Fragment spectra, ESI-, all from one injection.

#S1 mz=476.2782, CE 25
196.0376 47 C5H11NO5P-
279.2329 999 C18H31O2-
476.2783 213 C23H43NO7P- precursor
Annotation?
Ion C23H43NO7P-, likely [M-H]- of C23H44NO7P; structure open. (p = 1.00). RT 119 s.

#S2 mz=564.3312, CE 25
279.2329 999 C18H31O2-
504.3098 586 C25H47NO7P- (C2H4O2 lost)
Which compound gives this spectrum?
lysophosphatidylcholine; LPC 18:2; C26H50NO7P; [M+HCOO]-. Double-bond position and branching are not determined. RT 120 s.

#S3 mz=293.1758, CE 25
145.1050 49
193.1597 85 C13H21O-
220.1464 170 C14H20O2-•
221.1543 667 C14H21O2- (C3H4O2 lost)
236.1051 999 C13H16O4-•
249.1854 57 C16H25O2- (CO2 lost)
293.1763 306 C17H25O4- precursor
Annotation?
Ion C17H25O4-, likely [M-H]- of C17H26O4; structure open. (p = 0.97). RT 120 s.
Candidates for C17H26O4 [M-H]-, with the chance of each: CC(C)(C)C1=CC(O)(CCC(=O)O)C=C(C(C)(C)C)C1=O, p=36% | CCOC(=O)C1=CC(O)(C(C)(C)C)C(=O)C(C(C)(C)C)=C1, p=4% | (3,5-ditert-butyl-4-hydroxyphenyl) 3-hydroxypropanoate, CC(C)(C)c1cc(OC(=O)CCO)cc(C(C)(C)C)c1O, p=4% | not listed, p=56%

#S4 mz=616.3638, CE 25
331.2639 999 C22H35O2-
556.3403 524 C29H51NO7P- (C2H4O2 lost)
Which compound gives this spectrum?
Lipid: LPC 22:4 (C30H54NO7P, [M+HCOO]-). RT 121 s.

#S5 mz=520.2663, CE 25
196.0378 74
255.2328 999 C16H31O2-
452.2784 988 C21H43NO7P- (CHNaO2 lost)
Annotation?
Ion formula C22H44NNaO9P-; adduct and structure open. Likely class: Glycerophospholipids. This ion alone may not settle the call. (p = 0.96). RT 121 s.

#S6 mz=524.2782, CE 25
196.0376 105 C5H11NO5P-
214.0482 114 C5H13NO6P-
229.1957 73 C17H25-
283.2430 472 C21H31-
327.2328 999 C22H31O2-
524.2781 301 C27H43NO7P- precursor
Annotation?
Level 3: LPE 22:6 | C27H44NO7P | [M-H]-. Double-bond position and branching are not determined. RT 122 s.

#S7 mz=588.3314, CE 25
242.0800 48 C7H17NO6P-
259.2426 54 C19H31-
303.2327 999 C20H31O2-
452.2769 47 C21H43NO7P-
528.3094 518 C27H47NO7P- (C2H4O2 lost)
Identity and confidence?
[M+HCOO]- of LPC 20:4, C28H50NO7P (rule-based lipid annotation). Double-bond position and branching are not determined. RT 122 s.

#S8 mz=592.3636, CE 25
96.9589 112
301.2292 148
307.2641 999 C20H35O2-
532.3409 428 C27H51NO7P- (C2H4O2 lost)
Best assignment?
Lipid: LPC 20:2 (C28H54NO7P, [M+HCOO]-). Double-bond position and branching are not determined. RT 123 s.

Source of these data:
Species: Mus musculus
Acquired on: Thermo Q Exactive Plus Orbitrap
Sample metadata: genotype: wild type; treatment: 24 h fasting, no NAC; method: negative mode, reversed phase C18; material: liver; chromatography: Reversed phase; ACQUITY UPLC CSH C18 (100 x 2.1mm,1.7um)
Data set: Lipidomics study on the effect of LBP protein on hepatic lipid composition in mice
